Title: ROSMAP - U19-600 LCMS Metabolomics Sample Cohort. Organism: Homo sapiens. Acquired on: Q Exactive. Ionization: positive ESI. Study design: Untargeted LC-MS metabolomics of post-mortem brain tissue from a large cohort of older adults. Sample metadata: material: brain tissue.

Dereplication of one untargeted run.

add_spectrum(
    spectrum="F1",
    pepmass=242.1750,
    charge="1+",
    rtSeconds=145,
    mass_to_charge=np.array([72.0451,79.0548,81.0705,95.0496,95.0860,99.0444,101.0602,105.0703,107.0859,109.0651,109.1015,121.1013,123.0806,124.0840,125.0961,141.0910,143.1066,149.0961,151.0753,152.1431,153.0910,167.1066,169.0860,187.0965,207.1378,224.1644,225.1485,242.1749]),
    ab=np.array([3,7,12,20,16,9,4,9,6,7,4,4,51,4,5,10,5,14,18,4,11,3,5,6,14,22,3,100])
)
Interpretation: Composition C13H24NO3+; not identified further. (p = 0.96).
Peaks: 79.0548: C6H7+; 81.0705: C6H9+; 95.0496: C6H7O+; 95.0860: C7H11+; 99.0444: C5H7O2+; 101.0602: C5H9O2+; 105.0703: C8H9+; 107.0859: C8H11+; 109.0651: C7H9O+; 109.1015: C8H13+; 121.1013: C9H13+; 123.0806: C8H11O+; 125.0961: C8H13O+; 141.0910: C8H13O2+; 143.1066: C8H15O2+; 149.0961: C10H13O+; 152.1431: C10H18N+; 153.0910: C9H13O2+; 167.1066: C10H15O2+; 169.0860: C9H13O3+; 207.1378: C13H19O2+; 224.1644: C13H22NO2+; 225.1485: C13H21O3+; 242.1749: precursor

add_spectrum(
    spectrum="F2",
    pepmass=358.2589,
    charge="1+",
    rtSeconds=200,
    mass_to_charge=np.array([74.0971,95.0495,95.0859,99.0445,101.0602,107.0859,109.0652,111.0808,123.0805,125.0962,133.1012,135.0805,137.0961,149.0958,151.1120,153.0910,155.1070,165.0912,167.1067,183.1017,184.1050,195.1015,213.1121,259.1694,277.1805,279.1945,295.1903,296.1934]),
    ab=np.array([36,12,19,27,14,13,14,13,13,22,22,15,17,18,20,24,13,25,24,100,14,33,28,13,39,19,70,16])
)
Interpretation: Composition C19H36NO5+; not identified further. (p = 0.93).
Peaks: 95.0495: C6H7O+; 95.0859: C7H11+; 99.0445: C5H7O2+; 101.0602: C5H9O2+; 107.0859: C8H11+; 109.0652: C7H9O+; 111.0808: C7H11O+; 123.0805: C8H11O+; 125.0962: C8H13O+; 133.1012: C10H13+; 135.0805: C9H11O+; 137.0961: C9H13O+; 149.0958: C10H13O+; 151.1120: C10H15O+; 153.0910: C9H13O2+; 155.1070: C9H15O2+; 165.0912: C10H13O2+; 167.1067: C10H15O2+; 183.1017: C10H15O3+; 195.1015: C11H15O3+; 213.1121: C11H17O4+; 259.1694: C17H23O2+; 277.1805: C17H25O3+; 295.1903: C17H27O4+

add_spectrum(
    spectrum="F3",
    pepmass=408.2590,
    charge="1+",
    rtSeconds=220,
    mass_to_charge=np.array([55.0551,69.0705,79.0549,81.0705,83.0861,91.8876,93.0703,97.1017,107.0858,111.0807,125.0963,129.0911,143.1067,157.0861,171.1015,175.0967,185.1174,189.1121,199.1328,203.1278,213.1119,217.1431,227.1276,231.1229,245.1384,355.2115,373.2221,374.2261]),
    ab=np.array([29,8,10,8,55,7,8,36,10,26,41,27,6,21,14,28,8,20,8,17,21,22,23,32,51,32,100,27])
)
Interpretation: C19H38NO8+; most likely C19H34O8 as [M+NH4]+. No structure assigned. (p = 0.98).
Peaks: 55.0551: C4H7+; 69.0705: C5H9+; 79.0549: C6H7+; 81.0705: C6H9+; 83.0861: C6H11+; 93.0703: C7H9+; 97.1017: C7H13+; 107.0858: C8H11+; 111.0807: C7H11O+; 125.0963: C8H13O+; 129.0911: C7H13O2+; 143.1067: C8H15O2+; 157.0861: C8H13O3+; 171.1015: C9H15O3+; 175.0967: C8H15O4+; 185.1174: C10H17O3+; 189.1121: C9H17O4+; 199.1328: C11H19O3+; 203.1278: C10H19O4+; 213.1119: C11H17O4+; 217.1431: C11H21O4+; 231.1229: C11H19O5+; 245.1384: C12H21O5+; 355.2115: C19H31O6+; 373.2221: C19H33O7+

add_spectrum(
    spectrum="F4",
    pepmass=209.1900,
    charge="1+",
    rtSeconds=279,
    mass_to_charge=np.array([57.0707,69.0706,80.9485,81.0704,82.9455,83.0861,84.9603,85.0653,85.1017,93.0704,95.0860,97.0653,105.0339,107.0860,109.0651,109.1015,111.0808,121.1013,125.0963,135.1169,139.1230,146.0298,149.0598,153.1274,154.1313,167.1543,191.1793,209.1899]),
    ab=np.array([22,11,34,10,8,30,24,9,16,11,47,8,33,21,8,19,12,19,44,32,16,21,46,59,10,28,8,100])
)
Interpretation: Composition C14H25O+; not identified further. (p = 1.00).
Ranked candidates for C14H26O2 [M+H-H2O]+: 2,4,7,9-Tetramethyl-5-decyne-4,7-diol, CC(C)CC(C)(O)C#CC(C)(O)CC(C)C: 0.30; none of these: 0.70
Peaks: 57.0707: C4H9+; 69.0706: C5H9+; 81.0704: C6H9+; 83.0861: C6H11+; 85.0653: C5H9O+; 85.1017: C6H13+; 93.0704: C7H9+; 95.0860: C7H11+; 97.0653: C6H9O+; 107.0860: C8H11+; 109.0651: C7H9O+; 109.1015: C8H13+; 111.0808: C7H11O+; 121.1013: C9H13+; 125.0963: C8H13O+; 135.1169: C10H15+; 153.1274: C10H17O+; 191.1793: C14H23+; 209.1899: precursor
